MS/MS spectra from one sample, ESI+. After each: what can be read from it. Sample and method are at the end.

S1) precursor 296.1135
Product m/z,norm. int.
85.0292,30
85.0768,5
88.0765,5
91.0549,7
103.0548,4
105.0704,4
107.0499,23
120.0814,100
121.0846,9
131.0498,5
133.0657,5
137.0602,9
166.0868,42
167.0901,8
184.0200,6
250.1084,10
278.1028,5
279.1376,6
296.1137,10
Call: Likely formula C14H17NO6 ([M+H]+, ion C14H18NO6+). Elutes at 7.7 min.
Chance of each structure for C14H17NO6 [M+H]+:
  O=C(CCC(O)C(=O)O)NC(Cc1ccccc1)C(=O)O (in silico), p=0.20
  2-[[(1R)-1-carboxy-2-phenylethyl]amino]pentanedioic acid, O=C(O)CCC(NC(Cc1ccccc1)C(=O)O)C(=O)O, p=0.03
  something else, p=0.77
Annotated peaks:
  296.1137 C14H18NO6+ (precursor)
  250.1084 C13H16NO4+ loss of CH2O2
  166.0868 C9H12NO2+
  137.0602 C8H9O2+
  133.0657 C9H9O+
  131.0498 C9H7O+
  120.0814 C8H10N+
  107.0499 C7H7O+
  105.0704 C8H9+
  103.0548 C8H7+
  91.0549 C7H7+
  88.0765 C4H10NO+
  85.0292 C4H5O2+

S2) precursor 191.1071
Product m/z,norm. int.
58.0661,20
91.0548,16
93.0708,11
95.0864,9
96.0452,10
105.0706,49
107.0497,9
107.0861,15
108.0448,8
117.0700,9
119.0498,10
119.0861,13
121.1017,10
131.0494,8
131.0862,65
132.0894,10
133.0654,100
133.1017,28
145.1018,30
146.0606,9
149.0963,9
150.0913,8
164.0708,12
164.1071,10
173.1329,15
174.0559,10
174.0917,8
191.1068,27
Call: Ion formula C12H15O2+; adduct and structure open. Elutes at 7.7 min.
Annotated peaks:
  191.1068 C12H15O2+ (precursor)
  149.0963 C10H13O+ loss of C2H2O
  145.1018 C11H13+ loss of CH2O2
  133.1017 C10H13+ loss of C2H2O2
  133.0654 C9H9O+ loss of C3H6O
  131.0862 C10H11+ loss of C2H4O2
  131.0494 C9H7O+ loss of C3H8O
  121.1017 C9H13+ loss of C3H2O2
  119.0861 C9H11+ loss of C3H4O2
  119.0498 C8H7O+ loss of C4H8O
  117.0700 C9H9+ loss of C3H6O2
  107.0861 C8H11+ loss of C4H4O2
  107.0497 C7H7O+ loss of C5H8O
  105.0706 C8H9+ loss of C4H6O2
  95.0864 C7H11+ loss of C5H4O2
  93.0708 C7H9+ loss of C5H6O2
  91.0548 C7H7+

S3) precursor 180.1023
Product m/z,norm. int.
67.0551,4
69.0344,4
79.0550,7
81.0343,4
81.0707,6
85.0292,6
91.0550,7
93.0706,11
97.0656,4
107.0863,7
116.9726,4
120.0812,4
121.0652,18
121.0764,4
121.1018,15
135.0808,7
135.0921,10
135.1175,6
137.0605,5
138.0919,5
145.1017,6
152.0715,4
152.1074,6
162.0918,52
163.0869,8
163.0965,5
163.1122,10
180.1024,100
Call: Ion formula C10H14NO2+; adduct and structure open. Elutes at 7.8 min.
Annotated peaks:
  180.1024 C10H14NO2+ (precursor)
  162.0918 C10H12NO+ loss of H2O
  152.1074 C9H14NO+ loss of CO
  152.0715 C8H10NO2+ loss of C2H4
  138.0919 C8H12NO+ loss of C2H2O
  137.0605 C8H9O2+ loss of C2H5N
  135.0808 C9H11O+ loss of CH3NO
  121.1018 C9H13+ loss of CHNO2
  121.0652 C8H9O+ loss of C2H5NO
  120.0812 C8H10N+ loss of C2H4O2
  107.0863 C8H11+ loss of C2H3NO2
  97.0656 C6H9O+ loss of C4H5NO
  93.0706 C7H9+ loss of C3H5NO2
  91.0550 C7H7+ loss of C3H7NO2
  85.0292 C4H5O2+ loss of C6H9N
  81.0707 C6H9+ loss of C4H5NO2
  81.0343 C5H5O+ loss of C5H9NO
  79.0550 C6H7+
  69.0344 C4H5O+
  67.0551 C5H7+

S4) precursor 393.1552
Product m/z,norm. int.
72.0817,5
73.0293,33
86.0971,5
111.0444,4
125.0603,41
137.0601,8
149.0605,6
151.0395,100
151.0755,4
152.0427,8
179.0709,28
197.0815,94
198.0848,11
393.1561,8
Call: Ion formula C20H25O8+; adduct and structure open. Elutes at 7.8 min.
Annotated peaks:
  393.1561 C20H25O8+ (precursor)
  197.0815 C10H13O4+
  179.0709 C10H11O3+
  151.0755 C9H11O2+
  151.0395 C8H7O3+
  149.0605 C9H9O2+
  137.0601 C8H9O2+
  125.0603 C7H9O2+
  111.0444 C6H7O2+
  73.0293 C3H5O2+

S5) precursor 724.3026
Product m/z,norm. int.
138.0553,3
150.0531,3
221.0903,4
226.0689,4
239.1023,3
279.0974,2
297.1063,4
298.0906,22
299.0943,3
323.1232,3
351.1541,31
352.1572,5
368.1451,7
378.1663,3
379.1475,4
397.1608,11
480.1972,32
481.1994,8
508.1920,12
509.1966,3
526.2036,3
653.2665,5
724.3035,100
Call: No annotation. Elutes at 7.8 min.

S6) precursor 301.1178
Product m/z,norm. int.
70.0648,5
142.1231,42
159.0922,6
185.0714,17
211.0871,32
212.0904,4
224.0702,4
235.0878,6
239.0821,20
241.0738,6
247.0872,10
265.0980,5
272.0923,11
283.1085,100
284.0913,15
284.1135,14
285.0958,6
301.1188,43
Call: Likely formula C16H16N2O4 ([M+H]+, ion C16H17N2O4+). Elutes at 7.8 min.
Chance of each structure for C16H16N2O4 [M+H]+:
  3,4,5-trihydroxy-1-(9H-pyrido[3,4-b]indol-1-yl)pentan-1-one, O=C(CC(O)C(O)CO)c1nccc2c1[nH]c1ccccc12, p=0.53
  3,4,5-trihydroxy-2-(9H-pyrido[3,4-b]indol-1-yl)pentanal, O=CC(c1nccc2c1[nH]c1ccccc12)C(O)C(O)CO, p=0.05
  something else, p=0.42
Annotated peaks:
  301.1188 C16H17N2O4+ (precursor)
  283.1085 C16H15N2O3+ loss of H2O
  272.0923 C15H14NO4+ loss of CH3N
  265.0980 C16H13N2O2+ loss of 2 H2O
  247.0872 C16H11N2O+ loss of 3 H2O
  239.0821 C14H11N2O2+ loss of C2H6O2
  235.0878 C15H11N2O+ loss of CH6O3
  211.0871 C13H11N2O+ loss of C3H6O3
  185.0714 C11H9N2O+
  159.0922 C10H11N2+
  70.0648 C4H8N+

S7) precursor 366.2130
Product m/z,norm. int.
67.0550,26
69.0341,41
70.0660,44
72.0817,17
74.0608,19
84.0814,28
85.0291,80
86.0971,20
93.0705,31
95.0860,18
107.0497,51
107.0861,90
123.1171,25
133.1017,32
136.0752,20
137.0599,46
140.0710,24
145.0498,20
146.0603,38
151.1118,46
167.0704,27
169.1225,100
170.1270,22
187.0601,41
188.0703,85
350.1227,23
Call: Ion formula C16H32NO8+; adduct and structure open. Elutes at 7.8 min.
Annotated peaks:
  169.1225 C10H17O2+
  167.0704 C9H11O3+
  151.1118 C10H15O+
  145.0498 C6H9O4+
  137.0599 C8H9O2+
  133.1017 C10H13+
  123.1171 C9H15+
  107.0861 C8H11+
  107.0497 C7H7O+
  95.0860 C7H11+
  93.0705 C7H9+
  85.0291 C4H5O2+
  69.0341 C4H5O+
  67.0550 C5H7+

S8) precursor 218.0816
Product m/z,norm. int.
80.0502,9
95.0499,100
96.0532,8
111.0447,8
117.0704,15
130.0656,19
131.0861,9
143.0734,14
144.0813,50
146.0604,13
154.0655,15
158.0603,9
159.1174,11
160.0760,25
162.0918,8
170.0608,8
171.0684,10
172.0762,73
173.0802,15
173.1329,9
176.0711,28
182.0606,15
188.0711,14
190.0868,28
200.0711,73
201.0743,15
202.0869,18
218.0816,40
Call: Ion formula C12H12NO3+; adduct and structure open. Elutes at 7.8 min.
Chance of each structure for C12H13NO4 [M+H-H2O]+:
  O=Cc1ccc(CO)n1Cc1ccc(CO)o1, p=0.30
  something else, p=0.70
Annotated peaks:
  218.0816 C12H12NO3+ (precursor)
  200.0711 C12H10NO2+ loss of H2O
  190.0868 C11H12NO2+ loss of CO
  188.0711 C11H10NO2+ loss of CH2O
  182.0606 C12H8NO+ loss of 2 H2O
  176.0711 C10H10NO2+ loss of C2H2O
  172.0762 C11H10NO+ loss of CH2O2
  170.0608 C11H8NO+ loss of CH4O2
  162.0918 C10H12NO+ loss of C2O2
  160.0760 C10H10NO+ loss of C2H2O2
  158.0603 C10H8NO+ loss of C2H4O2
  154.0655 C11H8N+ loss of CH2O2 + H2O
  146.0604 C9H8NO+ loss of C3H4O2
  144.0813 C10H10N+ loss of C2H2O3
  143.0734 C10H9N+•
  131.0861 C10H11+ loss of C2HNO3
  130.0656 C9H8N+ loss of C3H4O3
  117.0704 C9H9+
  111.0447 C6H7O2+
  95.0499 C6H7O+
  80.0502 C5H6N+

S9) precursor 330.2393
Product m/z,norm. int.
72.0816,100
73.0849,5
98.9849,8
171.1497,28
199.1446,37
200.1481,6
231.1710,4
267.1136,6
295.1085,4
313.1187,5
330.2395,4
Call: Likely formula C16H31N3O4 ([M+H]+, ion C16H32N3O4+). Elutes at 7.8 min.
Chance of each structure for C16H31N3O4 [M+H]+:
  Val-Val-Leu, CC(C)CC(NC(=O)C(NC(=O)C(N)C(C)C)C(C)C)C(=O)O, p=0.09
  Val-Val-Ile, CCC(C)C(NC(=O)C(NC(=O)C(N)C(C)C)C(C)C)C(=O)O, p=0.08
  something else, p=0.83
Annotated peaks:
  330.2395 C16H32N3O4+ (precursor)
  231.1710 C11H23N2O3+ loss of C5H9NO
  199.1446 C10H19N2O2+
  171.1497 C9H19N2O+
  72.0816 C4H10N+

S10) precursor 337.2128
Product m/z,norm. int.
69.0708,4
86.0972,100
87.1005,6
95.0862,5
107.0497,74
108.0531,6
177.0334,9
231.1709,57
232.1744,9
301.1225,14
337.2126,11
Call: Likely formula C18H28N2O4 ([M+H]+, ion C18H29N2O4+). Elutes at 7.8 min.
Annotated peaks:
  337.2126 C18H29N2O4+ (precursor)
  231.1709 C11H23N2O3+
  107.0497 C7H7O+
  95.0862 C7H11+
  86.0972 C5H12N+
  69.0708 C5H9+

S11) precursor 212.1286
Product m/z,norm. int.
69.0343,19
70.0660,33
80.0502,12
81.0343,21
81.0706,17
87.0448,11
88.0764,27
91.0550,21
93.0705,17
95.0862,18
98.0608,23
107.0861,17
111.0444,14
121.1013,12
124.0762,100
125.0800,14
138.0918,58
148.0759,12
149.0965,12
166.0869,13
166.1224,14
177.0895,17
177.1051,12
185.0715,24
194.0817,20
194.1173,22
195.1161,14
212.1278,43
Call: Ion formula C11H18NO3+; adduct and structure open. Elutes at 7.8 min.
Annotated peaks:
  212.1278 C11H18NO3+ (precursor)
  166.0869 C9H12NO2+ loss of C2H6O
  149.0965 C10H13O+ loss of CH5NO2
  148.0759 C9H10NO+ loss of C2H8O2
  138.0918 C8H12NO+ loss of C3H6O2
  124.0762 C7H10NO+ loss of C4H8O2
  121.1013 C9H13+ loss of C2H5NO3
  111.0444 C6H7O2+
  107.0861 C8H11+
  98.0608 C5H8NO+
  95.0862 C7H11+
  93.0705 C7H9+
  91.0550 C7H7+
  88.0764 C4H10NO+
  87.0448 C4H7O2+
  81.0706 C6H9+
  81.0343 C5H5O+
  80.0502 C5H6N+
  70.0660 C4H8N+
  69.0343 C4H5O+

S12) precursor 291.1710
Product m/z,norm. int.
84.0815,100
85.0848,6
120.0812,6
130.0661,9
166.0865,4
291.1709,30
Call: Ion formula C16H23N2O3+; adduct and structure open. Elutes at 7.8 min.
Annotated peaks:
  291.1709 C16H23N2O3+ (precursor)
  166.0865 C9H12NO2+
  130.0661 C9H8N+
  120.0812 C8H10N+
  84.0815 C5H10N+

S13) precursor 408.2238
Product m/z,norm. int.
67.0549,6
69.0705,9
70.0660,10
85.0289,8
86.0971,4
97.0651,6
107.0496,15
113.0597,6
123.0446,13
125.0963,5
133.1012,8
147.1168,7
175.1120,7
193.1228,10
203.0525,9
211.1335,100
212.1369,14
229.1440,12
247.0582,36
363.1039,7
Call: Likely formula C18H30O9 ([M+NH4]+, ion C18H34NO9+). Elutes at 7.8 min.
Annotated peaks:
  229.1440 C12H21O4+
  211.1335 C12H19O3+
  193.1228 C12H17O2+
  175.1120 C12H15O+
  147.1168 C11H15+
  133.1012 C10H13+
  125.0963 C8H13O+
  123.0446 C7H7O2+
  113.0597 C6H9O2+
  107.0496 C7H7O+
  97.0651 C6H9O+
  85.0289 C4H5O2+
  69.0705 C5H9+
  67.0549 C5H7+

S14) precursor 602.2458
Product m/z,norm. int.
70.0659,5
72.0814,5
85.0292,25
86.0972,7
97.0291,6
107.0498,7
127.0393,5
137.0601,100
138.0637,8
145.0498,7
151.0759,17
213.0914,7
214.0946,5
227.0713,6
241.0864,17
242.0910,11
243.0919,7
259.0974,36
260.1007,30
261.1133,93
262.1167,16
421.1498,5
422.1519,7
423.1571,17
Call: Likely formula C27H36O14 ([M+NH4]+, ion C27H40NO14+). Elutes at 7.9 min.
Annotated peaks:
  422.1519 C13H28NO14+
  261.1133 C15H17O4+
  259.0974 C15H15O4+
  241.0864 C15H13O3+
  227.0713 C14H11O3+
  213.0914 C14H13O2+
  151.0759 C9H11O2+
  145.0498 C6H9O4+
  137.0601 C8H9O2+
  127.0393 C6H7O3+
  107.0498 C7H7O+
  97.0291 C5H5O2+
  85.0292 C4H5O2+

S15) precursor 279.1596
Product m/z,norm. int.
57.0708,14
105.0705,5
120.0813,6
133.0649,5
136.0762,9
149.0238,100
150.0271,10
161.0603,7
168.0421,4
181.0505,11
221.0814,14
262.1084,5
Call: Likely formula C16H22O4 ([M+H]+, ion C16H23O4+). Elutes at 7.9 min.
Chance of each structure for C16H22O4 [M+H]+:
  Dibutyl phthalate, CCCCOC(=O)c1ccccc1C(=O)OCCCC, p=0.25
  Diisobutyl phthalate, CC(C)COC(=O)c1ccccc1C(=O)OCC(C)C, p=0.11
  Octyl hydrogen phthalate, CCCCCCCCOC(=O)c1ccccc1C(=O)O, p=0.10
  MEHP, CCCCC(CC)COC(=O)c1ccccc1C(=O)O, p=0.05
  Butyl isobutyl phthalate, CCCCOC(=O)c1ccccc1C(=O)OCC(C)C, p=0.05
  something else, p=0.44
Annotated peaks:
  221.0814 C12H13O4+ loss of C4H10
  181.0505 C9H9O4+ loss of C7H14
  161.0603 C10H9O2+
  149.0238 C8H5O3+
  133.0649 C9H9O+
  105.0705 C8H9+
  57.0708 C4H9+

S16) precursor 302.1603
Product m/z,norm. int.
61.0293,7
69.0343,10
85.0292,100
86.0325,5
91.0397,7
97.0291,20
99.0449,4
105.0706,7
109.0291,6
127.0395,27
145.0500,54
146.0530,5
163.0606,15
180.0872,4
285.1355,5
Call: Level 2: Phenylethyl 2-Glucoside | C14H20O6 | [M+NH4]+ | OCC1OC(OCCc2ccccc2)C(O)C(O)C1O No standard was run, so an isomer is possible. Elutes at 7.9 min.
Annotated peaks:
  285.1355 C14H21O6+ loss of NH3
  180.0872 C6H14NO5+
  163.0606 C6H11O5+
  145.0500 C6H9O4+
  127.0395 C6H7O3+
  109.0291 C6H5O2+
  105.0706 C8H9+
  99.0449 C5H7O2+
  97.0291 C5H5O2+
  91.0397 C3H7O3+
  85.0292 C4H5O2+
  69.0343 C4H5O+
  61.0293 C2H5O2+

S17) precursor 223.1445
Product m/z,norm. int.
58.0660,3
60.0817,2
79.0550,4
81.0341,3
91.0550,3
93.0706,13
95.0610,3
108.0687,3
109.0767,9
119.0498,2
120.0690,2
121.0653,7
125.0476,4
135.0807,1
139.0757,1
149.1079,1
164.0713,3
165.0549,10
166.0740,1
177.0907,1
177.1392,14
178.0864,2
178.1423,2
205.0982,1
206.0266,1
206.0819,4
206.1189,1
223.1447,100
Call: Ion formula C12H19N2O2+; adduct and structure open. Elutes at 7.9 min.
Annotated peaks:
  223.1447 C12H19N2O2+ (precursor)
  206.1189 C12H16NO2+ loss of NH3
  178.0864 C10H12NO2+ loss of C2H7N
  177.1392 C11H17N2+ loss of CH2O2
  164.0713 C9H10NO2+ loss of C3H9N
  149.1079 C9H13N2+ loss of C3H6O2
  139.0757 C8H11O2+ loss of C4H8N2
  135.0807 C9H11O+ loss of C3H8N2O
  125.0476 C6H7NO2+•
  121.0653 C8H9O+
  120.0690 C7H8N2+•
  119.0498 C8H7O+
  109.0767 C6H9N2+
  108.0687 C6H8N2+•
  95.0610 C5H7N2+
  93.0706 C7H9+
  91.0550 C7H7+
  81.0341 C5H5O+
  79.0550 C6H7+
  60.0817 C3H10N+
  58.0660 C3H8N+

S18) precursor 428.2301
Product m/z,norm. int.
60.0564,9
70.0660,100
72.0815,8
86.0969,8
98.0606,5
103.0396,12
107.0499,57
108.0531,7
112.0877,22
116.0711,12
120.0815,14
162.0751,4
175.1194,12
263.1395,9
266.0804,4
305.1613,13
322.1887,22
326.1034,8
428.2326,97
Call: Likely formula C22H29N5O4 ([M+H]+, ion C22H30N5O4+). Elutes at 7.9 min.
Annotated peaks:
  428.2326 C22H30N5O4+ (precursor)
  322.1887 C15H24N5O3+
  175.1194 C6H15N4O2+
  120.0815 C8H10N+
  116.0711 C5H10NO2+
  112.0877 C5H10N3+
  107.0499 C7H7O+
  103.0396 C4H7O3+
  98.0606 C5H8NO+
  86.0969 C5H12N+
  72.0815 C4H10N+
  70.0660 C4H8N+

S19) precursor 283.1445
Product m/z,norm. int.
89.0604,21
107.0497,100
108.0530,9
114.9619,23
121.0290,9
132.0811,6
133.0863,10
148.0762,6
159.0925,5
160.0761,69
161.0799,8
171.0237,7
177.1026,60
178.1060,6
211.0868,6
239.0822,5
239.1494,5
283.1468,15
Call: Likely formula C17H18N2O2 ([M+H]+, ion C17H19N2O2+). Elutes at 7.9 min.
Chance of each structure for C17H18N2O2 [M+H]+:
  Oc1ccc(CNCCc2c[nH]c3ccc(O)cc23)cc1 (in silico), p=0.14
  something else, p=0.86
Annotated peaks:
  283.1468 C17H19N2O2+ (precursor)
  239.0822 C14H11N2O2+ loss of C3H8
  211.0868 C13H11N2O+ loss of C4H8O
  177.1026 C10H13N2O+
  160.0761 C10H10NO+
  159.0925 C10H11N2+
  148.0762 C9H10NO+
  132.0811 C9H10N+
  121.0290 C7H5O2+
  107.0497 C7H7O+

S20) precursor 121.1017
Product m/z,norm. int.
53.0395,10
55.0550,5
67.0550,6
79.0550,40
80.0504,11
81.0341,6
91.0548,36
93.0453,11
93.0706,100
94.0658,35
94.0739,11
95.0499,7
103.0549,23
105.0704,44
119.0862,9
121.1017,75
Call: Ion formula C9H13+; adduct and structure open. Elutes at 7.9 min.
Annotated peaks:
  121.1017 C9H13+ (precursor)
  105.0704 C8H9+ loss of CH4
  93.0706 C7H9+ loss of C2H4
  91.0548 C7H7+ loss of C2H6
  79.0550 C6H7+ loss of C3H6
  67.0550 C5H7+ loss of C4H6
  55.0550 C4H7+ loss of C5H6
  53.0395 C4H5+ loss of C5H8

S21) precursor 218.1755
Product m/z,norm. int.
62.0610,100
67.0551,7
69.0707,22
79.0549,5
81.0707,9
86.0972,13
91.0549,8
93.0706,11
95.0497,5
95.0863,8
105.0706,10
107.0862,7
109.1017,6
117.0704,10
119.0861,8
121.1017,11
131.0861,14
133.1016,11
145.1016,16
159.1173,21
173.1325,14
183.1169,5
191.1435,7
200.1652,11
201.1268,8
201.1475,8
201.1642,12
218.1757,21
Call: Likely formula C11H23NO3 ([M+H]+, ion C11H24NO3+). Elutes at 7.9 min.
Annotated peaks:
  218.1757 C11H24NO3+ (precursor)
  200.1652 C11H22NO2+ loss of H2O
  133.1016 C10H13+ loss of CH11NO3
  121.1017 C9H13+ loss of C2H11NO3
  119.0861 C9H11+ loss of C2H13NO3
  117.0704 C9H9+
  109.1017 C8H13+
  107.0862 C8H11+
  105.0706 C8H9+
  95.0863 C7H11+
  95.0497 C6H7O+
  93.0706 C7H9+
  91.0549 C7H7+
  86.0972 C5H12N+
  81.0707 C6H9+
  79.0549 C6H7+
  69.0707 C5H9+
  67.0551 C5H7+
  62.0610 C2H8NO+

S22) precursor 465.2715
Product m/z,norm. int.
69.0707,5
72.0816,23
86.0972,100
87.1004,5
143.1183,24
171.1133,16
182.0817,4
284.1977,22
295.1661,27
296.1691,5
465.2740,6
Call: Likely formula C23H36N4O6 ([M+H]+, ion C23H37N4O6+). Elutes at 7.9 min.
Annotated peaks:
  465.2740 C23H37N4O6+ (precursor)
  295.1661 C15H23N2O4+
  284.1977 C14H26N3O3+
  182.0817 C9H12NO3+
  171.1133 C8H15N2O2+
  143.1183 C7H15N2O+
  86.0972 C5H12N+
  72.0816 C4H10N+
  69.0707 C5H9+

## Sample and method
Organism: Cyrtopodium glutiniferum
MS platform: Q Exactive Plus
Preparation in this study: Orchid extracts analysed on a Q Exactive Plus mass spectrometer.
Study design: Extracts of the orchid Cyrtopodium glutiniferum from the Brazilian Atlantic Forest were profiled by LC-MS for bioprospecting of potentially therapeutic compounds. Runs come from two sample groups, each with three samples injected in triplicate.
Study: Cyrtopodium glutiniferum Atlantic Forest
